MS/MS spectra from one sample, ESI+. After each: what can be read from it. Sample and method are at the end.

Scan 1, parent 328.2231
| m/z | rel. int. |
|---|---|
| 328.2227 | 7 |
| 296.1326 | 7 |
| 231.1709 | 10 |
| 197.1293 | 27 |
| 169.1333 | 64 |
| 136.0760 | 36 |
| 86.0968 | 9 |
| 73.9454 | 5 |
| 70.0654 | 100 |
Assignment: Ion C16H30N3O4+, likely [M+H]+ of C16H29N3O4; structure open. Estimated probability 0.97. It comes off at 2.4 min.
Chance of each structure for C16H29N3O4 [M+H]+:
- Pro-Val-Ile, CCC(C)C(NC(=O)C(NC(=O)C1CCCN1)C(C)C)C(=O)O 8%
- Diprotin B, CC(C)CC(NC(=O)C1CCCN1C(=O)C(N)C(C)C)C(=O)O 5%
- something else 87%
Peaks:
- 70.0654 C4H8N+
- 86.0968 C5H12N+
- 136.0760 C8H10NO+
- 169.1333 C9H17N2O+
- 197.1293 C10H17N2O2+
- 231.1709 C11H23N2O3+ (C5H7NO lost)
- 328.2227 C16H30N3O4+ (precursor)

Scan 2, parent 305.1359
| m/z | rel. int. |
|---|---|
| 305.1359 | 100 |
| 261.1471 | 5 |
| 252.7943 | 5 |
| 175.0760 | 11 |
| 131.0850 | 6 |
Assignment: Ion formula C15H22NaO5+; adduct and structure open. Estimated probability 0.98. It comes off at 3.6 min.
Peaks:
- 131.0850 C10H11+
- 175.0760 C11H11O2+
- 261.1471 C14H22NaO3+ (CO2 lost)
- 305.1359 C15H22NaO5+ (precursor)

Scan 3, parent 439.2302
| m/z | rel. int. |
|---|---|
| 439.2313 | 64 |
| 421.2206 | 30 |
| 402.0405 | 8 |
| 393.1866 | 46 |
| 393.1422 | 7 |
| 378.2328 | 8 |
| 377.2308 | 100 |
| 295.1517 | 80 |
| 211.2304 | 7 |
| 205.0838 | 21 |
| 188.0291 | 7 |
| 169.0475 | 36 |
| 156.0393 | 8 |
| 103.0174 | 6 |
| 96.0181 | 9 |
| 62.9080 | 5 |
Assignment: Ion C21H36NaO8+, likely [M+Na]+ of C21H36O8; structure open. Estimated probability 0.95. It comes off at 4.1 min.
Peaks:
- 169.0475 C6H10NaO4+
- 205.0838 C10H14NaO3+
- 295.1517 C14H24NaO5+
- 377.2308 C20H34NaO5+ (CH2O3 lost)
- 421.2206 C21H34NaO7+ (H2O lost)
- 439.2313 C21H36NaO8+ (precursor)

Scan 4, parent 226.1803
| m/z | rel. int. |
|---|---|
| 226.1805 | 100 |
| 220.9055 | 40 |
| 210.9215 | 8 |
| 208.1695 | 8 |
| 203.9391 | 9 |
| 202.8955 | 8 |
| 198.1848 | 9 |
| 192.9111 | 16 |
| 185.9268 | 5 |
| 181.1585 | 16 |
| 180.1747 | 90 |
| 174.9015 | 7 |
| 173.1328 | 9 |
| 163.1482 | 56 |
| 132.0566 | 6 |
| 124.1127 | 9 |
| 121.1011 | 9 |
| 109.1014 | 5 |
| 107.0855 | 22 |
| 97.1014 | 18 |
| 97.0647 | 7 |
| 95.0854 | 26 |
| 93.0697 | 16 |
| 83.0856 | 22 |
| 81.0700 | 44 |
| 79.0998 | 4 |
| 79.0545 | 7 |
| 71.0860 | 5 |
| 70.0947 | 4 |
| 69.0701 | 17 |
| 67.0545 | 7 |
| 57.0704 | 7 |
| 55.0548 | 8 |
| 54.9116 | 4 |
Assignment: Ion formula C13H24NO2+; adduct and structure open. Estimated probability 1.00. It comes off at 4.3 min.
Peaks:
- 55.0548 C4H7+
- 57.0704 C4H9+
- 67.0545 C5H7+
- 69.0701 C5H9+
- 71.0860 C5H11+
- 79.0545 C6H7+
- 81.0700 C6H9+
- 83.0856 C6H11+
- 93.0697 C7H9+
- 95.0854 C7H11+
- 97.0647 C6H9O+
- 97.1014 C7H13+
- 107.0855 C8H11+
- 109.1014 C8H13+
- 121.1011 C9H13+
- 124.1127 C8H14N+
- 163.1482 C12H19+ (CH5NO2 lost)
- 173.1328 C13H17+ (2 H2O + NH3 lost)
- 180.1747 C12H22N+ (CH2O2 lost)
- 181.1585 C12H21O+ (CH3NO lost)
- 198.1848 C12H24NO+ (CO lost)
- 208.1695 C13H22NO+ (H2O lost)
- 226.1805 C13H24NO2+ (precursor)

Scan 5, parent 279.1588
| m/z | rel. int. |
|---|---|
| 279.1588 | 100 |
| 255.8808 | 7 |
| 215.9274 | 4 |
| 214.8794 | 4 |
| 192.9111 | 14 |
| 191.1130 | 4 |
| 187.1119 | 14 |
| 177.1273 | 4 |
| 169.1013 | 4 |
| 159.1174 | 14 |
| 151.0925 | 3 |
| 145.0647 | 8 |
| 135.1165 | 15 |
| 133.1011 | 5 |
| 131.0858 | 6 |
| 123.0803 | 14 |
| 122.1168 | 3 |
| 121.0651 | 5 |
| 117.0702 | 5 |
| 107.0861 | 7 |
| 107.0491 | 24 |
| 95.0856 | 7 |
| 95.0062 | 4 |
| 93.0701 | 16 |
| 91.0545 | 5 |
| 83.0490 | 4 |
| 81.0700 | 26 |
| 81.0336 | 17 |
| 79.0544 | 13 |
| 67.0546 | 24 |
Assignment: Ion formula C16H23O4+; adduct and structure open. Estimated probability 0.98. It comes off at 4.5 min.
Peaks:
- 67.0546 C5H7+
- 79.0544 C6H7+
- 81.0336 C5H5O+
- 81.0700 C6H9+
- 83.0490 C5H7O+
- 91.0545 C7H7+
- 93.0701 C7H9+
- 95.0856 C7H11+
- 107.0491 C7H7O+
- 107.0861 C8H11+
- 117.0702 C9H9+
- 121.0651 C8H9O+
- 123.0803 C8H11O+
- 131.0858 C10H11+
- 133.1011 C10H13+
- 135.1165 C10H15+
- 145.0647 C10H9O+
- 159.1174 C12H15+
- 169.1013 C13H13+
- 177.1273 C12H17O+
- 187.1119 C13H15O+ (C3H8O3 lost)
- 279.1588 C16H23O4+ (precursor)

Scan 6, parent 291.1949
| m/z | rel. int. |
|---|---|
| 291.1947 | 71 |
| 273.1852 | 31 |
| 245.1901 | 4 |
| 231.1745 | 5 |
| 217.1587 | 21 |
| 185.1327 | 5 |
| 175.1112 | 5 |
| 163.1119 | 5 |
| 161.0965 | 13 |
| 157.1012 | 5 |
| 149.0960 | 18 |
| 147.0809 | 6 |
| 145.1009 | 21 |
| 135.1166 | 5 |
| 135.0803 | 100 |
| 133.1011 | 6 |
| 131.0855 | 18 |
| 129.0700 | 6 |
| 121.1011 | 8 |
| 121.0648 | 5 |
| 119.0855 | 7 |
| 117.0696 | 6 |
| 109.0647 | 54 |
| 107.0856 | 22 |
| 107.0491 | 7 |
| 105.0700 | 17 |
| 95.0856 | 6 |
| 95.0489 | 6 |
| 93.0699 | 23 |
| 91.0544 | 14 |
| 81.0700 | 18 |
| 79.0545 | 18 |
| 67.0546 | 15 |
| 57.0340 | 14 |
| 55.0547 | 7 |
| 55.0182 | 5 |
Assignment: Ion formula C18H27O3+; adduct and structure open. Estimated probability 1.00. It comes off at 4.5 min.
Peaks:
- 55.0182 C3H3O+
- 55.0547 C4H7+
- 57.0340 C3H5O+
- 67.0546 C5H7+
- 79.0545 C6H7+
- 81.0700 C6H9+
- 91.0544 C7H7+
- 93.0699 C7H9+
- 95.0489 C6H7O+
- 95.0856 C7H11+
- 105.0700 C8H9+
- 107.0491 C7H7O+
- 107.0856 C8H11+
- 109.0647 C7H9O+
- 117.0696 C9H9+
- 119.0855 C9H11+
- 121.0648 C8H9O+
- 121.1011 C9H13+
- 129.0700 C10H9+
- 131.0855 C10H11+
- 133.1011 C10H13+
- 135.0803 C9H11O+
- 135.1166 C10H15+
- 145.1009 C11H13+
- 147.0809 C10H11O+
- 149.0960 C10H13O+
- 157.1012 C12H13+
- 161.0965 C11H13O+
- 163.1119 C11H15O+
- 175.1112 C12H15O+
- 185.1327 C14H17+
- 217.1587 C15H21O+ (C3H6O2 lost)
- 231.1745 C16H23O+ (C2H4O2 lost)
- 245.1901 C17H25O+ (CH2O2 lost)
- 273.1852 C18H25O2+ (H2O lost)
- 291.1947 C18H27O3+ (precursor)

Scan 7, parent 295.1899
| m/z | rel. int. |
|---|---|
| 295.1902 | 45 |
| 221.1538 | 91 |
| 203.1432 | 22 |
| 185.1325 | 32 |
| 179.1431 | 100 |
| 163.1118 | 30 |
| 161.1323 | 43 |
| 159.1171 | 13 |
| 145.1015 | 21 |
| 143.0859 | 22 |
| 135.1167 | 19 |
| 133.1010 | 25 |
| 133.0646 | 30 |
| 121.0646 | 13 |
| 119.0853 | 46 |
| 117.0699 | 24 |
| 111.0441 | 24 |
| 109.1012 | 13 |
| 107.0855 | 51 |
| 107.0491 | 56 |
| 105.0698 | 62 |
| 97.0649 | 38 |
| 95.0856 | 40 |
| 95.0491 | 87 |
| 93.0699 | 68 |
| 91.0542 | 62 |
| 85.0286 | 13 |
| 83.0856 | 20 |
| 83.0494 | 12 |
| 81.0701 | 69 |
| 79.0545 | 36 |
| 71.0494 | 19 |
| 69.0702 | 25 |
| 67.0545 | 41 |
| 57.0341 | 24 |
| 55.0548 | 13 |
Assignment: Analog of Deoxyartemisinin (CC1CCC2C(C)C(=O)OC3OC4(C)CCC1C32O4); mass difference +28.0313, +C2H4. That gives C17H26O4 ([M+H]+). The formula is firmer than the structure. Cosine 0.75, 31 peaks. It comes off at 4.5 min.
Peaks:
- 55.0548 C4H7+
- 67.0545 C5H7+
- 69.0702 C5H9+
- 71.0494 C4H7O+
- 79.0545 C6H7+
- 81.0701 C6H9+
- 83.0494 C5H7O+
- 83.0856 C6H11+
- 91.0542 C7H7+
- 93.0699 C7H9+
- 95.0491 C6H7O+
- 95.0856 C7H11+
- 97.0649 C6H9O+
- 105.0698 C8H9+
- 107.0491 C7H7O+
- 107.0855 C8H11+
- 109.1012 C8H13+
- 117.0699 C9H9+
- 119.0853 C9H11+
- 121.0646 C8H9O+
- 133.1010 C10H13+
- 135.1167 C10H15+
- 143.0859 C11H11+
- 145.1015 C11H13+
- 159.1171 C12H15+
- 161.1323 C12H17+
- 163.1118 C11H15O+
- 179.1431 C12H19O+
- 185.1325 C14H17+
- 295.1902 C17H27O4+ (precursor)

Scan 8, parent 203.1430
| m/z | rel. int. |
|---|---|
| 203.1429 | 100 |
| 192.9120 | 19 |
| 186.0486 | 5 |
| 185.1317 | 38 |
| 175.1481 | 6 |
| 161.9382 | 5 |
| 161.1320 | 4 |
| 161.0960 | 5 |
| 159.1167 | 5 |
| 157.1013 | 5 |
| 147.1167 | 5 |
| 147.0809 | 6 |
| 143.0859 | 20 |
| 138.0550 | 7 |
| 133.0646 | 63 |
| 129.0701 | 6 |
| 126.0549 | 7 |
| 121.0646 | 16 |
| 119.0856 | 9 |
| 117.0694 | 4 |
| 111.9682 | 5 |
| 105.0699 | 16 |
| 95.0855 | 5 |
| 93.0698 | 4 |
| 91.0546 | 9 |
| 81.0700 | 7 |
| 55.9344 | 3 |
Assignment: Ion formula C14H19O+; adduct and structure open. Estimated probability 1.00. It comes off at 5.0 min.
Peaks:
- 81.0700 C6H9+
- 91.0546 C7H7+
- 93.0698 C7H9+
- 95.0855 C7H11+
- 105.0699 C8H9+ (C6H10O lost)
- 117.0694 C9H9+ (C5H10O lost)
- 119.0856 C9H11+ (C5H8O lost)
- 121.0646 C8H9O+ (C6H10 lost)
- 129.0701 C10H9+ (C4H10O lost)
- 133.0646 C9H9O+ (C5H10 lost)
- 143.0859 C11H11+ (C3H8O lost)
- 147.0809 C10H11O+ (C4H8 lost)
- 147.1167 C11H15+ (C3H4O lost)
- 157.1013 C12H13+ (C2H6O lost)
- 159.1167 C12H15+ (C2H4O lost)
- 161.0960 C11H13O+ (C3H6 lost)
- 161.1320 C12H17+ (C2H2O lost)
- 175.1481 C13H19+ (CO lost)
- 185.1317 C14H17+ (H2O lost)
- 203.1429 C14H19O+ (precursor)

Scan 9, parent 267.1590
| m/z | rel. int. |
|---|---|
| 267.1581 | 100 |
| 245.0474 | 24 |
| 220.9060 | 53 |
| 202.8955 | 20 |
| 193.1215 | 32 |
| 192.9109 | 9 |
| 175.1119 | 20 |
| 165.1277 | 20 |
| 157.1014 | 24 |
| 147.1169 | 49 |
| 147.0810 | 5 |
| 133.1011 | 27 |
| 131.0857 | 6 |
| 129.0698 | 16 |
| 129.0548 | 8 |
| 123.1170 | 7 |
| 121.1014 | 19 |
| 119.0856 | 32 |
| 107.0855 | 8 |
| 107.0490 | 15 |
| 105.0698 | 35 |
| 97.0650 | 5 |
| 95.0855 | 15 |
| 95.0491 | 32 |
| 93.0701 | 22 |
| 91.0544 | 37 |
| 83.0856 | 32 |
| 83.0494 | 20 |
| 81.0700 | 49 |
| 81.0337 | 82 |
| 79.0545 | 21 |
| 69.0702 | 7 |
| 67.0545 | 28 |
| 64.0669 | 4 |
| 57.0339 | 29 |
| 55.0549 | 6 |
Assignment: Ion formula C15H23O4+; adduct and structure open. Estimated probability 0.90. It comes off at 5.4 min.
Chance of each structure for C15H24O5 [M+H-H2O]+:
- O=C(CCCCCCCc1ccco1)OCC(O)CO (in silico) 13%
- CCC=CCC1C(=O)CCC1CC(=O)OCC(O)CO 6%
- something else 81%
Peaks:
- 55.0549 C4H7+
- 57.0339 C3H5O+
- 67.0545 C5H7+
- 69.0702 C5H9+
- 79.0545 C6H7+
- 81.0337 C5H5O+
- 81.0700 C6H9+
- 83.0494 C5H7O+
- 83.0856 C6H11+
- 91.0544 C7H7+
- 93.0701 C7H9+
- 95.0491 C6H7O+
- 95.0855 C7H11+
- 97.0650 C6H9O+
- 105.0698 C8H9+
- 107.0490 C7H7O+
- 107.0855 C8H11+
- 119.0856 C9H11+
- 121.1014 C9H13+
- 123.1170 C9H15+
- 129.0548 C6H9O3+
- 129.0698 C10H9+
- 131.0857 C10H11+
- 133.1011 C10H13+
- 147.0810 C10H11O+
- 147.1169 C11H15+
- 157.1014 C12H13+
- 165.1277 C11H17O+
- 175.1119 C12H15O+ (C3H8O3 lost)
- 193.1215 C12H17O2+ (C3H6O2 lost)
- 267.1581 C15H23O4+ (precursor)

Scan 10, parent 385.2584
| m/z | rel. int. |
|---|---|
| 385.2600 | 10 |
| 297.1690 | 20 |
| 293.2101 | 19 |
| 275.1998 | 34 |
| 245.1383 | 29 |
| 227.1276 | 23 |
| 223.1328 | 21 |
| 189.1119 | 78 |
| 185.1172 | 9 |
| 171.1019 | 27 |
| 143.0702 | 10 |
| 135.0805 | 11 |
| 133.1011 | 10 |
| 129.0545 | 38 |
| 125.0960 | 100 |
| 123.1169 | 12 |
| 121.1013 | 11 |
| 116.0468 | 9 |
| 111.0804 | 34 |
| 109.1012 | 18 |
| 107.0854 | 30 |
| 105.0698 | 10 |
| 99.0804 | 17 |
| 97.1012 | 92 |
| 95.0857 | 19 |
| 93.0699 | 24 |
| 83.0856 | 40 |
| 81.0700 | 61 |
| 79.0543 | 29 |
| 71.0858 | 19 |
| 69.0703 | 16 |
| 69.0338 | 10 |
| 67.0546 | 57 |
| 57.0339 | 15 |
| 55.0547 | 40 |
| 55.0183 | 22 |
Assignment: Tentative composition C21H37O6+. Estimated probability 0.89. It comes off at 5.4 min.
Peaks:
- 55.0183 C3H3O+
- 55.0547 C4H7+
- 57.0339 C3H5O+
- 67.0546 C5H7+
- 69.0338 C4H5O+
- 69.0703 C5H9+
- 71.0858 C5H11+
- 79.0543 C6H7+
- 81.0700 C6H9+
- 83.0856 C6H11+
- 93.0699 C7H9+
- 95.0857 C7H11+
- 97.1012 C7H13+
- 99.0804 C6H11O+
- 105.0698 C8H9+
- 107.0854 C8H11+
- 109.1012 C8H13+
- 111.0804 C7H11O+
- 121.1013 C9H13+
- 123.1169 C9H15+
- 125.0960 C8H13O+
- 129.0545 C6H9O3+
- 133.1011 C10H13+
- 135.0805 C9H11O+
- 143.0702 C7H11O3+
- 171.1019 C9H15O3+
- 185.1172 C10H17O3+
- 189.1119 C9H17O4+
- 223.1328 C13H19O3+
- 227.1276 C12H19O4+
- 245.1383 C12H21O5+
- 275.1998 C18H27O2+
- 293.2101 C18H29O3+ (C3H8O3 lost)
- 297.1690 C16H25O5+ (C5H12O lost)
- 385.2600 C21H37O6+ (precursor)

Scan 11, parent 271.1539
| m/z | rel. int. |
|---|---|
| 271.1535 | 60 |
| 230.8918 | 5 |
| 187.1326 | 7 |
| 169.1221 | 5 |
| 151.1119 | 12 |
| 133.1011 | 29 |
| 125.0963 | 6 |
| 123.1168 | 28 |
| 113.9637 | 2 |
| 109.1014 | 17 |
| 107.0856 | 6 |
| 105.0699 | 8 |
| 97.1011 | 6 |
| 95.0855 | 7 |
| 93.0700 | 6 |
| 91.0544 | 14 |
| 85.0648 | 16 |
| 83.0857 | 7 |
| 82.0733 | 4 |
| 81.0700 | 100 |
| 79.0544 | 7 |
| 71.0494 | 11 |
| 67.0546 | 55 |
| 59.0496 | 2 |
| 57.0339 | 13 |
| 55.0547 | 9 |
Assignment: Tentative composition C14H23O5+. Estimated probability 0.74. It comes off at 5.4 min.
Peaks:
- 55.0547 C4H7+
- 57.0339 C3H5O+
- 67.0546 C5H7+
- 71.0494 C4H7O+
- 79.0544 C6H7+
- 81.0700 C6H9+
- 83.0857 C6H11+
- 85.0648 C5H9O+
- 91.0544 C7H7+
- 93.0700 C7H9+
- 95.0855 C7H11+
- 97.1011 C7H13+
- 105.0699 C8H9+
- 107.0856 C8H11+
- 109.1014 C8H13+
- 123.1168 C9H15+
- 125.0963 C8H13O+
- 133.1011 C10H13+
- 151.1119 C10H15O+
- 169.1221 C10H17O2+
- 187.1326 C10H19O3+ (C4H4O2 lost)
- 271.1535 C14H23O5+ (precursor)

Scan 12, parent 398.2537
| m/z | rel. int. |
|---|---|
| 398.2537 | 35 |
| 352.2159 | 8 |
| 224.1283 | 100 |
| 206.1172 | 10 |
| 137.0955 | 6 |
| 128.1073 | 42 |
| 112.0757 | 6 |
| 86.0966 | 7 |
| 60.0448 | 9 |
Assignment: Formula only (level 4): ion C21H36NO6+; adduct uncertain. It comes off at 5.6 min.
Peaks:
- 60.0448 C2H6NO+
- 86.0966 C5H12N+
- 112.0757 C6H10NO+
- 128.1073 C7H14NO+
- 137.0955 C9H13O+
- 206.1172 C12H16NO2+
- 224.1283 C12H18NO3+
- 398.2537 C21H36NO6+ (precursor)

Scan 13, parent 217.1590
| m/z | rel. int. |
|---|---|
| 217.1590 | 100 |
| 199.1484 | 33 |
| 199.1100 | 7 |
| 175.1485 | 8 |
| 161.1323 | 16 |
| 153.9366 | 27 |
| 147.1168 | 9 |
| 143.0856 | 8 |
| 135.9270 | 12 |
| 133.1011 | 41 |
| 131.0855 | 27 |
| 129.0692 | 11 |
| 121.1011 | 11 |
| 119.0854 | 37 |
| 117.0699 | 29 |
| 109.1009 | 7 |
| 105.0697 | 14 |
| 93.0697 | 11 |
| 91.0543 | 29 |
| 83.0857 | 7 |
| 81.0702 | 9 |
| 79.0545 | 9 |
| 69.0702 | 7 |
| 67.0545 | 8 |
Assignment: Ion formula C15H21O+; adduct and structure open. Estimated probability 1.00. It comes off at 5.7 min.
Peaks:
- 67.0545 C5H7+
- 69.0702 C5H9+
- 79.0545 C6H7+
- 81.0702 C6H9+
- 83.0857 C6H11+
- 91.0543 C7H7+
- 93.0697 C7H9+
- 105.0697 C8H9+
- 109.1009 C8H13+
- 117.0699 C9H9+
- 119.0854 C9H11+ (C6H10O lost)
- 121.1011 C9H13+ (C6H8O lost)
- 129.0692 C10H9+ (C5H12O lost)
- 131.0855 C10H11+ (C5H10O lost)
- 133.1011 C10H13+ (C5H8O lost)
- 143.0856 C11H11+ (C4H10O lost)
- 147.1168 C11H15+ (C4H6O lost)
- 161.1323 C12H17+ (C3H4O lost)
- 175.1485 C13H19+ (C2H2O lost)
- 199.1484 C15H19+ (H2O lost)
- 217.1590 C15H21O+ (precursor)

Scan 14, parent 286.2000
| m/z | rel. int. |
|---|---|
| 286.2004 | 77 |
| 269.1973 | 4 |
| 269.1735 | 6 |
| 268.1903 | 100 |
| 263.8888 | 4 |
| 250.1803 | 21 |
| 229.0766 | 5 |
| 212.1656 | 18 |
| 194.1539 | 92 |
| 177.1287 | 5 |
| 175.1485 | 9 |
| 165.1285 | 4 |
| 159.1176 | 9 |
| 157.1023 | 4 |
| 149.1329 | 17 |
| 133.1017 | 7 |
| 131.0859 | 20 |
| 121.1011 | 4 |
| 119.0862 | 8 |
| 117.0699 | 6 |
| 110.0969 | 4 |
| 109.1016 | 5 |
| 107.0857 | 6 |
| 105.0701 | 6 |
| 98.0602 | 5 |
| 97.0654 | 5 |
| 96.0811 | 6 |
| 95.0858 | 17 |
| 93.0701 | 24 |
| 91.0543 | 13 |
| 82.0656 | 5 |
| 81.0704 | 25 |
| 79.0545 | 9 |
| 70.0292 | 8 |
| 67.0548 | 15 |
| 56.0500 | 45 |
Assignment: Ion formula C15H28NO4+; adduct and structure open. Estimated probability 0.99. It comes off at 6.0 min.
Peaks:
- 56.0500 C3H6N+
- 67.0548 C5H7+
- 70.0292 C3H4NO+
- 79.0545 C6H7+
- 81.0704 C6H9+
- 82.0656 C5H8N+
- 91.0543 C7H7+
- 93.0701 C7H9+
- 95.0858 C7H11+
- 96.0811 C6H10N+
- 97.0654 C6H9O+
- 98.0602 C5H8NO+
- 105.0701 C8H9+
- 107.0857 C8H11+
- 109.1016 C8H13+
- 110.0969 C7H12N+
- 117.0699 C9H9+
- 119.0862 C9H11+
- 131.0859 C10H11+
- 133.1017 C10H13+
- 149.1329 C11H17+
- 159.1176 C12H15+
- 175.1485 C13H19+
- 194.1539 C12H20NO+ (C3H8O3 lost)
- 250.1803 C15H24NO2+ (2 H2O lost)
- 268.1903 C15H26NO3+ (H2O lost)
- 286.2004 C15H28NO4+ (precursor)

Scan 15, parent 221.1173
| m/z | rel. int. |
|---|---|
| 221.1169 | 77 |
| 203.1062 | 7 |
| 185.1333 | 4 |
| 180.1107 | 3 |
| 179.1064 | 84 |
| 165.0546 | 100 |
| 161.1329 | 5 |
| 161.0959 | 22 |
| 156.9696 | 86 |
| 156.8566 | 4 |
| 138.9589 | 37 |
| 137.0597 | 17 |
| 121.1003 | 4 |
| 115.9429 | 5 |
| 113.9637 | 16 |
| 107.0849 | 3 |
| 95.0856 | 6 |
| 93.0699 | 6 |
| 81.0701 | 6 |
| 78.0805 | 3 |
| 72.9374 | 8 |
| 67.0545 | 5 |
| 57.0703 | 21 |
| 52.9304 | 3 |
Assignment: Ion formula C13H17O3+; adduct and structure open. Estimated probability 0.99. It comes off at 6.4 min.
Chance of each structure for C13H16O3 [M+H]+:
- 1-(5-Acetyl-2-hydroxyphenyl)-3-methylbutan-1-one, CC(=O)c1ccc(O)c(C(=O)CC(C)C)c1 12%
- something else 88%
Peaks:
- 57.0703 C4H9+
- 67.0545 C5H7+
- 81.0701 C6H9+
- 93.0699 C7H9+
- 95.0856 C7H11+
- 137.0597 C8H9O2+ (C5H8O lost)
- 161.0959 C11H13O+ (C2H4O2 lost)
- 165.0546 C9H9O3+ (C4H8 lost)
- 179.1064 C11H15O2+ (C2H2O lost)
- 203.1062 C13H15O2+ (H2O lost)
- 221.1169 C13H17O3+ (precursor)

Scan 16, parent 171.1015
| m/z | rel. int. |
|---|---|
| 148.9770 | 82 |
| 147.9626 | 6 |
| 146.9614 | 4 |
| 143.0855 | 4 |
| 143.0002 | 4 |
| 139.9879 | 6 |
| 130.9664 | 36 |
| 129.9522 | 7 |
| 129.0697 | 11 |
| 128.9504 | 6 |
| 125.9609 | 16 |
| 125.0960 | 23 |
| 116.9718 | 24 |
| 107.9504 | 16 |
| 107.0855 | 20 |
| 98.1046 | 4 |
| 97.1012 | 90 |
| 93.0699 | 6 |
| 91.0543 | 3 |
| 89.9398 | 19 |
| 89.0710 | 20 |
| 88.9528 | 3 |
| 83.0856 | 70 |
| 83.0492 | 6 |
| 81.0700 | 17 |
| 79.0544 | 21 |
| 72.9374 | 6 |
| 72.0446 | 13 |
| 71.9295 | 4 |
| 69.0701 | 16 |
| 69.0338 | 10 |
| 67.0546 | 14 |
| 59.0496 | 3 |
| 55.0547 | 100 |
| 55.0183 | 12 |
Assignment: Ion formula C9H15O3+; adduct and structure open. Estimated probability 1.00. It comes off at 6.5 min.
Peaks:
- 55.0183 C3H3O+
- 55.0547 C4H7+
- 67.0546 C5H7+
- 69.0338 C4H5O+
- 69.0701 C5H9+
- 79.0544 C6H7+ (C3H8O3 lost)
- 81.0700 C6H9+ (C3H6O3 lost)
- 83.0492 C5H7O+ (C4H8O2 lost)
- 83.0856 C6H11+ (C3H4O3 lost)
- 93.0699 C7H9+ (C2H6O3 lost)
- 97.1012 C7H13+ (C2H2O3 lost)
- 107.0855 C8H11+ (CH2O2 + H2O lost)
- 125.0960 C8H13O+ (CH2O2 lost)

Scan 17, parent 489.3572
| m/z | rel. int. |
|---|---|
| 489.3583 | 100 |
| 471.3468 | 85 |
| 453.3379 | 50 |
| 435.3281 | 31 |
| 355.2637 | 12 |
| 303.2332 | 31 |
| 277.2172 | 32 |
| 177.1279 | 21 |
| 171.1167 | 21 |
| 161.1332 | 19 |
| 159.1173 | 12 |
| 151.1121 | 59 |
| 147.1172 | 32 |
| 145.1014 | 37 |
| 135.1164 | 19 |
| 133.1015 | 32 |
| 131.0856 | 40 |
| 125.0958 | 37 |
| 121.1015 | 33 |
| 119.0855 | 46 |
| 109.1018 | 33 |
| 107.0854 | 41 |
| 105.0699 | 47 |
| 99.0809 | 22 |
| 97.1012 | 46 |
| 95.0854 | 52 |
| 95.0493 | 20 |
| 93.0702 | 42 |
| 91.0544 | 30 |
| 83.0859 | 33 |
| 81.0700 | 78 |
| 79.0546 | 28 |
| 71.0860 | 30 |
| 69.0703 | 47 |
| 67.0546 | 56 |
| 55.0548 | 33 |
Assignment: Ion formula C30H49O5+; adduct and structure open. Estimated probability 0.99. It comes off at 6.5 min.
Peaks:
- 55.0548 C4H7+
- 67.0546 C5H7+
- 69.0703 C5H9+
- 71.0860 C5H11+
- 79.0546 C6H7+
- 81.0700 C6H9+
- 83.0859 C6H11+
- 91.0544 C7H7+
- 93.0702 C7H9+
- 95.0493 C6H7O+
- 95.0854 C7H11+
- 97.1012 C7H13+
- 99.0809 C6H11O+
- 105.0699 C8H9+
- 107.0854 C8H11+
- 109.1018 C8H13+
- 119.0855 C9H11+
- 121.1015 C9H13+
- 125.0958 C8H13O+
- 131.0856 C10H11+
- 133.1015 C10H13+
- 135.1164 C10H15+
- 145.1014 C11H13+
- 147.1172 C11H15+
- 151.1121 C10H15O+
- 159.1173 C12H15+
- 161.1332 C12H17+
- 171.1167 C13H15+
- 177.1279 C12H17O+
- 277.2172 C18H29O2+
- 355.2637 C24H35O2+
- 453.3379 C30H45O3+ (2 H2O lost)
- 471.3468 C30H47O4+ (H2O lost)
- 489.3583 C30H49O5+ (precursor)

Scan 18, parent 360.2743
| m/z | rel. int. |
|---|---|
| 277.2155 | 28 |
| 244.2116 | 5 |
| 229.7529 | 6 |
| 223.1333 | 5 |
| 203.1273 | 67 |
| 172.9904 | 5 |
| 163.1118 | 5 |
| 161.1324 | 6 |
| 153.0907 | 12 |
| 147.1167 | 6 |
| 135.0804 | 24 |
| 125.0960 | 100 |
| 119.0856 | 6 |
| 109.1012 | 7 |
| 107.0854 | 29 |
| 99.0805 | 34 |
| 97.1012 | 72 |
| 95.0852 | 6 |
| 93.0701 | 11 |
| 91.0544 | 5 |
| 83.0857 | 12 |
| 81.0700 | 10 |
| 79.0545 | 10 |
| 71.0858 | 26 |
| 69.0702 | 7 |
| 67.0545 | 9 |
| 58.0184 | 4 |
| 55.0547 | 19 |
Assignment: Tentative composition C19H38NO5+. Estimated probability 0.89. It comes off at 6.6 min.
Peaks:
- 55.0547 C4H7+
- 67.0545 C5H7+
- 69.0702 C5H9+
- 71.0858 C5H11+
- 79.0545 C6H7+
- 81.0700 C6H9+
- 83.0857 C6H11+
- 91.0544 C7H7+
- 93.0701 C7H9+
- 95.0852 C7H11+
- 97.1012 C7H13+
- 99.0805 C6H11O+
- 107.0854 C8H11+
- 109.1012 C8H13+
- 119.0856 C9H11+
- 125.0960 C8H13O+
- 135.0804 C9H11O+
- 147.1167 C11H15+
- 153.0907 C9H13O2+
- 161.1324 C12H17+
- 163.1118 C11H15O+
- 203.1273 C10H19O4+
- 277.2155 C18H29O2+ (CH9NO3 lost)

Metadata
Sample origin: Mus musculus
Acquired on: Q Exactive
Study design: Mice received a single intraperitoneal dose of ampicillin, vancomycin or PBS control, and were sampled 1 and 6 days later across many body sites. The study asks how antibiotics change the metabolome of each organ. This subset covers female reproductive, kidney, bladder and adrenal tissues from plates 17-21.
Sample: material: uterus; method: C18 reverse phase, positive ESI, Q Exactive; sex: female; extract: methanol-water (1:1)
Data set: ABX 3D Mouse Plates 17-21
Tags: Antibiotics, mouse models
